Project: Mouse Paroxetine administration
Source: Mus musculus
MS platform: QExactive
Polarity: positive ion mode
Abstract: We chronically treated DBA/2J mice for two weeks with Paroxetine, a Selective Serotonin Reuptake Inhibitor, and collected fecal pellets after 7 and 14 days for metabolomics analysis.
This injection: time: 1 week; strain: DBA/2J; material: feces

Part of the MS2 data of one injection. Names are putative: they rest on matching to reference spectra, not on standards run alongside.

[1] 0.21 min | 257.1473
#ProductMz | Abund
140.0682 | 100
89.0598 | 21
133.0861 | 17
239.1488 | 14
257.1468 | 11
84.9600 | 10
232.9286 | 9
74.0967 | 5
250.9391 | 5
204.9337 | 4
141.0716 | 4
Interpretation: The ion is C10H22N2NaO4+.
Fragment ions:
  257.1468: C10H22N2NaO4+ (precursor)
  140.0682: C5H11NNaO2+
  133.0861: C6H13O3+
  89.0598: C4H9O2+
  74.0967: C4H12N+

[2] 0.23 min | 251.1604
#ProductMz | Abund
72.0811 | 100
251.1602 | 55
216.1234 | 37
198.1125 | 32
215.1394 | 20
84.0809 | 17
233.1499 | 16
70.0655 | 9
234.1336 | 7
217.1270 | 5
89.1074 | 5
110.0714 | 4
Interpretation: C10H23N2O5+; most likely C10H22N2O5 as [M+H]+. No structure assigned. Class: Organooxygen compounds.
Fragment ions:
  251.1602: C10H23N2O5+ (precursor)
  234.1336: C10H20NO5+ (NH3 lost)
  233.1499: C10H21N2O4+ (H2O lost)
  216.1234: C10H18NO4+ (H2O + NH3 lost)
  215.1394: C10H19N2O3+ (2 H2O lost)
  198.1125: C10H16NO3+ (2 H2O + NH3 lost)
  89.1074: C4H13N2+
  84.0809: C5H10N+
  72.0811: C4H10N+
  70.0655: C4H8N+
Candidates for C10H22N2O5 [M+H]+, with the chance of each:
  NCCCCNCC(=O)C(O)C(O)C(O)CO (in silico): 0.05
  NCCCCNC1C(O)OC(CO)C(O)C1O (in silico): 0.04
  NCCCCNCC1(O)OC(CO)C(O)C1O (in silico): 0.04
  NCCCCNC(C=O)C(O)C(O)C(O)CO (in silico): 0.03
  something else: 0.84

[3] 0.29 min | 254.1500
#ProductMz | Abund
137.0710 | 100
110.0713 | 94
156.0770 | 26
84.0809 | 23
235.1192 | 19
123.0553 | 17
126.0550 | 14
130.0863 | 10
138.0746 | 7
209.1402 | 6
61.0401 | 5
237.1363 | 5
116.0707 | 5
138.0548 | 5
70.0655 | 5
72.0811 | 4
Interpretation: C12H20N3O3+; most likely C12H19N3O3 as [M+H]+. No structure assigned. Class: Carboxylic acids and derivatives.
Fragment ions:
  156.0770: C6H10N3O2+ (C6H10O lost)
  138.0548: C7H8NO2+
  137.0710: C7H9N2O+
  130.0863: C6H12NO2+
  126.0550: C6H8NO2+
  123.0553: C6H7N2O+
  116.0707: C5H10NO2+
  110.0713: C5H8N3+
  84.0809: C5H10N+
  72.0811: C4H10N+
  70.0655: C4H8N+

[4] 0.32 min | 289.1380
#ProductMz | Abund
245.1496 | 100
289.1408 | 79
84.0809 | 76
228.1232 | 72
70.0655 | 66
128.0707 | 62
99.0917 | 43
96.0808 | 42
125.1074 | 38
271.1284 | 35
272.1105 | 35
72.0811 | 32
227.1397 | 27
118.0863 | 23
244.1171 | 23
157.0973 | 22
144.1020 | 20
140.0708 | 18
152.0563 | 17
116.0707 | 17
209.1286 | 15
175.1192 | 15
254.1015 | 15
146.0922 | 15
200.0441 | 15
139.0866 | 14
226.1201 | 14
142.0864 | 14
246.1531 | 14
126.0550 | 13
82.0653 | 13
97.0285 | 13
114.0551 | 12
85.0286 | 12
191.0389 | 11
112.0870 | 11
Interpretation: Ion formula probably C12H21N2O6+.
Fragment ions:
  289.1408: C12H21N2O6+ (precursor)
  271.1284: C12H19N2O5+ (H2O lost)
  254.1015: C12H16NO5+ (H2O + NH3 lost)
  245.1496: C11H21N2O4+ (CO2 lost)
  244.1171: C11H18NO5+ (CH3NO lost)
  228.1232: C11H18NO4+ (CH3NO2 lost)
  227.1397: C11H19N2O3+ (CH2O3 lost)
  209.1286: C11H17N2O2+ (CH4O4 lost)
  200.0441: C7H8N2O5+•
  157.0973: C7H13N2O2+
  152.0563: C4H10NO5+
  144.1020: C7H14NO2+
  142.0864: C7H12NO2+
  140.0708: C7H10NO2+
  139.0866: C7H11N2O+
  128.0707: C6H10NO2+
  126.0550: C6H8NO2+
  125.1074: C7H13N2+
  118.0863: C5H12NO2+
  116.0707: C5H10NO2+
  114.0551: C5H8NO2+
  99.0917: C5H11N2+
  97.0285: C5H5O2+
  96.0808: C6H10N+
  85.0286: C4H5O2+
  84.0809: C5H10N+
  82.0653: C5H8N+
  72.0811: C4H10N+
  70.0655: C4H8N+

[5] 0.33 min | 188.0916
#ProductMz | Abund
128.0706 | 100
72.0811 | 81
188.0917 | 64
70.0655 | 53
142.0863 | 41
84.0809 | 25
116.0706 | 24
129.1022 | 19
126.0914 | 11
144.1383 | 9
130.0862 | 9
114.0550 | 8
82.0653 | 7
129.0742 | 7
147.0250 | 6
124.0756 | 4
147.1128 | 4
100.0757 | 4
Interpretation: C8H14NO4+; most likely C8H13NO4 as [M+H]+. No structure assigned.
Fragment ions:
  188.0917: C8H14NO4+ (precursor)
  142.0863: C7H12NO2+ (CH2O2 lost)
  130.0862: C6H12NO2+ (C2H2O2 lost)
  128.0706: C6H10NO2+ (C2H4O2 lost)
  126.0914: C7H12NO+ (CH2O3 lost)
  124.0756: C7H10NO+ (CH2O2 + H2O lost)
  116.0706: C5H10NO2+ (C3H4O2 lost)
  114.0550: C5H8NO2+ (C3H6O2 lost)
  100.0757: C5H10NO+ (C3H4O3 lost)
  84.0809: C5H10N+
  82.0653: C5H8N+
  72.0811: C4H10N+
  70.0655: C4H8N+

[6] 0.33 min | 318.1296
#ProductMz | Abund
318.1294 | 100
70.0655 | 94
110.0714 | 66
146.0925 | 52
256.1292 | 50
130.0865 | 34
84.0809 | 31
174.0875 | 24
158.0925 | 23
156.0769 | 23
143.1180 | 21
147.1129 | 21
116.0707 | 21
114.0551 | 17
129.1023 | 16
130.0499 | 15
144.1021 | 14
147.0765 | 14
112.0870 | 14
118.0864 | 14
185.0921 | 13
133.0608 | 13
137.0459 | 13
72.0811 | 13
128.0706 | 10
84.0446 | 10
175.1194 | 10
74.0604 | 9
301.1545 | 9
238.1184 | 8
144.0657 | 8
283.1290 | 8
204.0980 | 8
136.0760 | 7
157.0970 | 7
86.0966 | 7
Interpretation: Ion formula probably C12H20N3O7+.
Fragment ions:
  318.1294: C12H20N3O7+ (precursor)
  256.1292: C11H18N3O4+ (CH2O3 lost)
  238.1184: C11H16N3O3+ (CH4O4 lost)
  204.0980: C7H14N3O4+
  185.0921: C8H13N2O3+
  174.0875: C6H12N3O3+
  158.0925: C6H12N3O2+
  157.0970: C7H13N2O2+
  156.0769: C6H10N3O2+
  147.1129: C6H15N2O2+
  147.0765: C5H11N2O3+
  146.0925: C5H12N3O2+
  144.1021: C7H14NO2+
  144.0657: C6H10NO3+
  143.1180: C7H15N2O+
  136.0760: C8H10NO+
  133.0608: C4H9N2O3+
  130.0865: C6H12NO2+
  130.0499: C5H8NO3+
  129.1023: C6H13N2O+
  128.0706: C6H10NO2+
  118.0864: C5H12NO2+
  116.0707: C5H10NO2+
  114.0551: C5H8NO2+
  112.0870: C5H10N3+
  110.0714: C5H8N3+
  86.0966: C5H12N+
  84.0809: C5H10N+
  84.0446: C4H6NO+
  74.0604: C3H8NO+
  72.0811: C4H10N+
  70.0655: C4H8N+

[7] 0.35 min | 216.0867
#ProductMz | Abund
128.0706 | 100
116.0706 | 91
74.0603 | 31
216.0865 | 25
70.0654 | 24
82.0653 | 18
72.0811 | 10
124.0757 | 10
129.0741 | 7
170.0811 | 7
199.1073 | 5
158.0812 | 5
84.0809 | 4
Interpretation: C9H14NO5+; most likely C9H13NO5 as [M+H]+. No structure assigned. Class: Carboxylic acids and derivatives.
Fragment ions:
  216.0865: C9H14NO5+ (precursor)
  170.0811: C8H12NO3+ (CH2O2 lost)
  158.0812: C7H12NO3+ (C2H2O2 lost)
  128.0706: C6H10NO2+ (C3H4O3 lost)
  124.0757: C7H10NO+ (C2H4O4 lost)
  116.0706: C5H10NO2+
  84.0809: C5H10N+
  82.0653: C5H8N+
  74.0603: C3H8NO+
  72.0811: C4H10N+
  70.0654: C4H8N+
Candidates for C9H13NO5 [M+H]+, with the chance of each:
  O=C(O)C(=O)CCN1CCCC1C(=O)O (in silico): 0.18
  Succinyl-L-proline, O=C(O)CCC(=O)N1CCCC1C(=O)O: 0.07
  something else: 0.75

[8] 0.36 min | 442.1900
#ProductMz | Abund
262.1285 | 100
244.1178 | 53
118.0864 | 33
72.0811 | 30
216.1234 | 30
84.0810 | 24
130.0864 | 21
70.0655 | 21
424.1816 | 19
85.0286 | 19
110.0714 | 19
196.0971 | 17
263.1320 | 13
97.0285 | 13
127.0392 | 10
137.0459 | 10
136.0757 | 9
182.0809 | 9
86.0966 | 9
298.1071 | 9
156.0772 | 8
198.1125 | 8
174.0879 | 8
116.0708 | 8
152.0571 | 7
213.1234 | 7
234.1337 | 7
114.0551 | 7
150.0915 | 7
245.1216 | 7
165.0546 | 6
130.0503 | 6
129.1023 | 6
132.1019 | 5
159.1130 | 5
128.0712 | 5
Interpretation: C17H32NO12+; most likely C17H31NO12 as [M+H]+. No structure assigned.
Fragment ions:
  424.1816: C17H30NO11+ (H2O lost)
  262.1285: C11H20NO6+
  244.1178: C11H18NO5+
  234.1337: C10H20NO5+
  216.1234: C10H18NO4+
  198.1125: C10H16NO3+
  196.0971: C10H14NO3+
  182.0809: C9H12NO3+
  165.0546: C9H9O3+
  150.0915: C9H12NO+
  136.0757: C8H10NO+
  132.1019: C6H14NO2+
  130.0864: C6H12NO2+
  130.0503: C5H8NO3+
  128.0712: C6H10NO2+
  127.0392: C6H7O3+
  118.0864: C5H12NO2+
  116.0708: C5H10NO2+
  114.0551: C5H8NO2+
  97.0285: C5H5O2+
  86.0966: C5H12N+
  85.0286: C4H5O2+
  84.0810: C5H10N+
  72.0811: C4H10N+
  70.0655: C4H8N+

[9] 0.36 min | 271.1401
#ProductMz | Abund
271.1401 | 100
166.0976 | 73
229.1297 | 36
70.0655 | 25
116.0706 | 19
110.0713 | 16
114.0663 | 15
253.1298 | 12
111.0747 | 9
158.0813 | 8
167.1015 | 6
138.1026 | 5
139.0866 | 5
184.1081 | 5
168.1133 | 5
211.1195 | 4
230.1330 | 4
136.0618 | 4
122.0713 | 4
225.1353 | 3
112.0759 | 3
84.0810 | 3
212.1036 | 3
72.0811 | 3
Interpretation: C11H19N4O4+; most likely C11H18N4O4 as [M+H]+. No structure assigned. Class: Carboxylic acids and derivatives.
Fragment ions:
  271.1401: C11H19N4O4+ (precursor)
  253.1298: C11H17N4O3+ (H2O lost)
  229.1297: C9H17N4O3+ (C2H2O lost)
  225.1353: C10H17N4O2+ (CH2O2 lost)
  212.1036: C9H14N3O3+ (C2H5NO lost)
  211.1195: C9H15N4O2+ (C2H4O2 lost)
  184.1081: C8H14N3O2+ (C3H5NO2 lost)
  168.1133: C8H14N3O+
  166.0976: C8H12N3O+
  158.0813: C7H12NO3+
  139.0866: C7H11N2O+
  138.1026: C7H12N3+
  122.0713: C6H8N3+
  116.0706: C5H10NO2+
  114.0663: C4H8N3O+
  110.0713: C5H8N3+
  84.0810: C5H10N+
  72.0811: C4H10N+
  70.0655: C4H8N+
Candidates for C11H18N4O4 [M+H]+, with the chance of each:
  CC(=O)NC(CCCN=C1NC(=O)C(C)N1)C(=O)O (in silico): 0.20
  something else: 0.80

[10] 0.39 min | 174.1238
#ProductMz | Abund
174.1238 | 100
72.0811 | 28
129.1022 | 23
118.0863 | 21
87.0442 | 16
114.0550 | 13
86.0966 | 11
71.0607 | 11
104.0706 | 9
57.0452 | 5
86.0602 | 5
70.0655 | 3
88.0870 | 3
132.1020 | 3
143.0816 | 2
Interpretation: C7H16N3O2+; most likely C7H15N3O2 as [M+H]+. No structure assigned. Class: Carboxylic acids and derivatives.
Fragment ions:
  174.1238: C7H16N3O2+ (precursor)
  143.0816: C6H11N2O2+ (CH5N lost)
  132.1020: C6H14NO2+ (CH2N2 lost)
  129.1022: C6H13N2O+ (CH3NO lost)
  118.0863: C5H12NO2+ (C2H4N2 lost)
  114.0550: C5H8NO2+ (C2H8N2 lost)
  104.0706: C4H10NO2+ (C3H6N2 lost)
  88.0870: C3H10N3+ (C4H6O2 lost)
  87.0442: C4H7O2+ (C3H9N3 lost)
  86.0966: C5H12N+ (C2H4N2O2 lost)
  86.0602: C4H8NO+ (C3H8N2O lost)
  72.0811: C4H10N+
  71.0607: C3H7N2+
  70.0655: C4H8N+
  57.0452: C2H5N2+
Candidates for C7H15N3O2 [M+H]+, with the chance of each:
  CN=C(N)NC(C(=O)O)C(C)C (in silico): 0.05
  CN=C(NC)NCCCC(=O)O (in silico): 0.04
  NIO, CC(=N)NCCCC(N)C(=O)O: 0.04
  something else: 0.87

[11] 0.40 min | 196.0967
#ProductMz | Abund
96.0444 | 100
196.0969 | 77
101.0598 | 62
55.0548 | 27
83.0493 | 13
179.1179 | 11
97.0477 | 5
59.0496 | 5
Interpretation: The ion is C10H14NO3+.
Fragment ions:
  196.0969: C10H14NO3+ (precursor)
  101.0598: C5H9O2+ (C5H5NO lost)
  96.0444: C5H6NO+
  83.0493: C5H7O+
  59.0496: C3H7O+
  55.0548: C4H7+
Candidates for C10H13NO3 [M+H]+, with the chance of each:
  5-(4-oxo-1-pyridinyl)pentanoic acid, O=C(O)CCCCn1ccc(=O)cc1: 0.14
  O=C([O-])CCCC[n+]1cccc(O)c1 (in silico): 0.03
  something else: 0.83

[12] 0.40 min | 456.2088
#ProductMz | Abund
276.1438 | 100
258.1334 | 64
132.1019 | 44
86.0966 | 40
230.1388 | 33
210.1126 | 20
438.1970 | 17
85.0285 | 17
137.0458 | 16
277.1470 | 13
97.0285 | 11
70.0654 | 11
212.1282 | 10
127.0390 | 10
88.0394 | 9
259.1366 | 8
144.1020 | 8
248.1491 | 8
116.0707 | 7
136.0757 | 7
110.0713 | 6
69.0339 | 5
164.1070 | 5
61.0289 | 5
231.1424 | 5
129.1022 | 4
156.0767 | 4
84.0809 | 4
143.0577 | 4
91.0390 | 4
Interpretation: C18H34NO12+; most likely C18H33NO12 as [M+H]+. No structure assigned.
Fragment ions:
  438.1970: C18H32NO11+ (H2O lost)
  276.1438: C12H22NO6+
  258.1334: C12H20NO5+
  248.1491: C11H22NO5+
  230.1388: C11H20NO4+
  212.1282: C11H18NO3+
  210.1126: C11H16NO3+
  164.1070: C10H14NO+
  144.1020: C7H14NO2+
  136.0757: C8H10NO+
  132.1019: C6H14NO2+
  127.0390: C6H7O3+
  116.0707: C5H10NO2+
  97.0285: C5H5O2+
  91.0390: C3H7O3+
  88.0394: C3H6NO2+
  86.0966: C5H12N+
  85.0285: C4H5O2+
  84.0809: C5H10N+
  70.0654: C4H8N+
  69.0339: C4H5O+
  61.0289: C2H5O2+
Candidates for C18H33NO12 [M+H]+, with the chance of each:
  CC(C)CC(NCC1(O)OC(CO)C(OC2OC(CO)C(O)C(O)C2O)C1O)C(=O)O: 0.10
  CC(C)CC(NCC1(O)OCC(O)C(OC2OC(CO)C(O)C(O)C2O)C1O)C(=O)O: 0.08
  something else: 0.82

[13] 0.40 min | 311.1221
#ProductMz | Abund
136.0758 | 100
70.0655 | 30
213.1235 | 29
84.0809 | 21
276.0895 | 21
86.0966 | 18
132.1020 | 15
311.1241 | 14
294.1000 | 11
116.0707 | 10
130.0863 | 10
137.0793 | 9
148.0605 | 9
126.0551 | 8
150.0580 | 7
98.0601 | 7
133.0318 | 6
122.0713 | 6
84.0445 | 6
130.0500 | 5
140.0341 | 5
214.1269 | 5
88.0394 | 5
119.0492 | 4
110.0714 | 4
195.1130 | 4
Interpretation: C14H19N2O6+; most likely C14H18N2O6 as [M+H]+. No structure assigned. Class: Carboxylic acids and derivatives.
Fragment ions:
  311.1241: C14H19N2O6+ (precursor)
  213.1235: C10H17N2O3+ (C4H2O3 lost)
  195.1130: C10H15N2O2+
  148.0605: C5H10NO4+
  140.0341: C6H6NO3+
  136.0758: C8H10NO+
  132.1020: C6H14NO2+
  130.0863: C6H12NO2+
  130.0500: C5H8NO3+
  126.0551: C6H8NO2+
  119.0492: C8H7O+
  116.0707: C5H10NO2+
  98.0601: C5H8NO+
  88.0394: C3H6NO2+
  86.0966: C5H12N+
  84.0809: C5H10N+
  84.0445: C4H6NO+
  70.0655: C4H8N+
Candidates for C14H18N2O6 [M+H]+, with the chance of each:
  tyrosylglutamic acid, NC(Cc1ccc(O)cc1)C(=O)NC(CCC(=O)O)C(=O)O: 0.49
  something else: 0.51

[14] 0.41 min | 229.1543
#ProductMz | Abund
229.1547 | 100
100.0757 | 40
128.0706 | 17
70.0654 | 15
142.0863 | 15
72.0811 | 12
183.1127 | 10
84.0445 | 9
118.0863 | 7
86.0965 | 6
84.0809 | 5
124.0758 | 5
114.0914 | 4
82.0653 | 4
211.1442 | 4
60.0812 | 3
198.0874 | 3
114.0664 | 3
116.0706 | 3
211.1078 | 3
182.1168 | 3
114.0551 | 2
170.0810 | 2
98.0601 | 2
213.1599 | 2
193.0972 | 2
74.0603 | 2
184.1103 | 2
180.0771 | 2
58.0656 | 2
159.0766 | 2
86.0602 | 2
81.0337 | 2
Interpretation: The ion is C11H21N2O3+. Class: Carboxylic acids and derivatives.
Fragment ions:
  229.1547: C11H21N2O3+ (precursor)
  211.1442: C11H19N2O2+ (H2O lost)
  183.1127: C9H15N2O2+ (C2H6O lost)
  182.1168: C10H16NO2+ (CH5NO lost)
  170.0810: C8H12NO3+ (C3H9N lost)
  159.0766: C6H11N2O3+ (C5H10 lost)
  142.0863: C7H12NO2+ (C4H9NO lost)
  128.0706: C6H10NO2+
  124.0758: C7H10NO+
  118.0863: C5H12NO2+
  116.0706: C5H10NO2+
  114.0914: C6H12NO+
  114.0551: C5H8NO2+
  100.0757: C5H10NO+
  98.0601: C5H8NO+
  86.0965: C5H12N+
  86.0602: C4H8NO+
  84.0809: C5H10N+
  84.0445: C4H6NO+
  82.0653: C5H8N+
  81.0337: C5H5O+
  74.0603: C3H8NO+
  72.0811: C4H10N+
  70.0654: C4H8N+
  60.0812: C3H10N+
  58.0656: C3H8N+

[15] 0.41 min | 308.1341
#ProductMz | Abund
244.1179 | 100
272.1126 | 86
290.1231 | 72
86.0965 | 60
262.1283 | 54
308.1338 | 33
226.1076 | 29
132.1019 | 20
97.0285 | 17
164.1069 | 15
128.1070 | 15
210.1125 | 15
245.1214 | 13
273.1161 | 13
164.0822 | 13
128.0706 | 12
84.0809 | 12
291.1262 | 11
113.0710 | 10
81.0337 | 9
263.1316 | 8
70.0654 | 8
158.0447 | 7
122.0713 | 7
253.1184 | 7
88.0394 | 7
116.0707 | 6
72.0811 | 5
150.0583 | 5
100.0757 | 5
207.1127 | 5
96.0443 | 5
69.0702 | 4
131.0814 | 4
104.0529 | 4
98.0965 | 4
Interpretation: C12H22NO8+; most likely C12H21NO8 as [M+H]+. No structure assigned. Class: Carboxylic acids and derivatives.
Fragment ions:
  308.1338: C12H22NO8+ (precursor)
  290.1231: C12H20NO7+ (H2O lost)
  272.1126: C12H18NO6+ (2 H2O lost)
  262.1283: C11H20NO6+ (CH2O2 lost)
  244.1179: C11H18NO5+ (CH2O2 + H2O lost)
  226.1076: C11H16NO4+ (CH6O4 lost)
  210.1125: C11H16NO3+ (CH6O5 lost)
  164.1069: C10H14NO+
  158.0447: C6H8NO4+
  132.1019: C6H14NO2+
  128.1070: C7H14NO+
  128.0706: C6H10NO2+
  116.0707: C5H10NO2+
  100.0757: C5H10NO+
  98.0965: C6H12N+
  97.0285: C5H5O2+
  96.0443: C5H6NO+
  88.0394: C3H6NO2+
  86.0965: C5H12N+
  84.0809: C5H10N+
  81.0337: C5H5O+
  72.0811: C4H10N+
  70.0654: C4H8N+
  69.0702: C5H9+
Candidates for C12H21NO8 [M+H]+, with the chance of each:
  CC(C)CC(NC(=O)C1OC(O)C(O)C(O)C1O)C(=O)O (in silico): 0.14
  CCC(C)C(NC(=O)C1OC(O)C(O)C(O)C1O)C(=O)O (in silico): 0.03
  something else: 0.83

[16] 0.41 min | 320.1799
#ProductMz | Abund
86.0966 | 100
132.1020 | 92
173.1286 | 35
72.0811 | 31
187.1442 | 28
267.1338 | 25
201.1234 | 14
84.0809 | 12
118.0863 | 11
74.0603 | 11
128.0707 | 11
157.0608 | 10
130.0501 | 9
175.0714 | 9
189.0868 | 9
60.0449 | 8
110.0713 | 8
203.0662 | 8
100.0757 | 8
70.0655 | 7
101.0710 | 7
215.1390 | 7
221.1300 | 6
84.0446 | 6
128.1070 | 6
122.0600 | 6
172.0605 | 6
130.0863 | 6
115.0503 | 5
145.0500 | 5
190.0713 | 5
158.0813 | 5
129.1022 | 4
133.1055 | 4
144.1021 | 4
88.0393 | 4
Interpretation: C13H26N3O6+; most likely C13H25N3O6 as [M+H]+. No structure assigned.
Fragment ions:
  267.1338: C13H19N2O4+ (2 H2O + NH3 lost)
  215.1390: C10H19N2O3+
  203.0662: C7H11N2O5+
  201.1234: C9H17N2O3+
  190.0713: C7H12NO5+
  189.0868: C7H13N2O4+
  187.1442: C9H19N2O2+
  175.0714: C6H11N2O4+
  173.1286: C8H17N2O2+
  172.0605: C7H10NO4+
  158.0813: C7H12NO3+
  157.0608: C6H9N2O3+
  145.0500: C6H9O4+
  144.1021: C7H14NO2+
  132.1020: C6H14NO2+
  130.0863: C6H12NO2+
  130.0501: C5H8NO3+
  129.1022: C6H13N2O+
  128.1070: C7H14NO+
  128.0707: C6H10NO2+
  122.0600: C7H8NO+
  118.0863: C5H12NO2+
  115.0503: C4H7N2O2+
  110.0713: C5H8N3+
  101.0710: C4H9N2O+
  100.0757: C5H10NO+
  88.0393: C3H6NO2+
  86.0966: C5H12N+
  84.0809: C5H10N+
  84.0446: C4H6NO+
  74.0603: C3H8NO+
  72.0811: C4H10N+
  70.0655: C4H8N+
  60.0449: C2H6NO+

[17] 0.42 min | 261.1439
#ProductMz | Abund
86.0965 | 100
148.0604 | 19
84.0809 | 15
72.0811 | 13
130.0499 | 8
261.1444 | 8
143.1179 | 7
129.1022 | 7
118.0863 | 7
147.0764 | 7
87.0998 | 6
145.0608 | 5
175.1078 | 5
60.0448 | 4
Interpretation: Tentative: Leu-Glu (C11H20N2O5, [M+H]+), CC(C)CC(N)C(=O)NC(CCC(=O)O)C(=O)O, or a close isomer. Compound class: Carboxylic acids and derivatives.
Fragment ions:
  261.1444: C11H21N2O5+ (precursor)
  148.0604: C5H10NO4+
  147.0764: C5H11N2O3+
  145.0608: C5H9N2O3+
  143.1179: C7H15N2O+
  130.0499: C5H8NO3+
  129.1022: C6H13N2O+
  118.0863: C5H12NO2+
  86.0965: C5H12N+
  84.0809: C5H10N+
  72.0811: C4H10N+
  60.0448: C2H6NO+

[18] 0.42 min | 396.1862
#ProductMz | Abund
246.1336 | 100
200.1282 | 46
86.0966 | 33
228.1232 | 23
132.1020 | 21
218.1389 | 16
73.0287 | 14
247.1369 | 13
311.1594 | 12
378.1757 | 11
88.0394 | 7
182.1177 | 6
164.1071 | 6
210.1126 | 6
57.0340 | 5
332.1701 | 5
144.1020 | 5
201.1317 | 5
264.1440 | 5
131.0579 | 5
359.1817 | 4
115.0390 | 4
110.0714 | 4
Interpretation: The ion is C15H27N5NaO6+. Class: Polypeptides. Another ion of the same compound would help confirm this.
Fragment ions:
  378.1757: C15H25N5NaO5+ (H2O lost)
  332.1701: C14H23N5NaO3+ (CH2O2 + H2O lost)
  210.1126: C11H16NO3+
  200.1282: C10H18NO3+
  182.1177: C10H16NO2+
  164.1071: C10H14NO+
  144.1020: C7H14NO2+
  132.1020: C6H14NO2+
  131.0579: C6H8N2Na+
  115.0390: C5H7O3+
  110.0714: C5H8N3+
  88.0394: C3H6NO2+
  86.0966: C5H12N+
  73.0287: C3H5O2+
  57.0340: C3H5O+
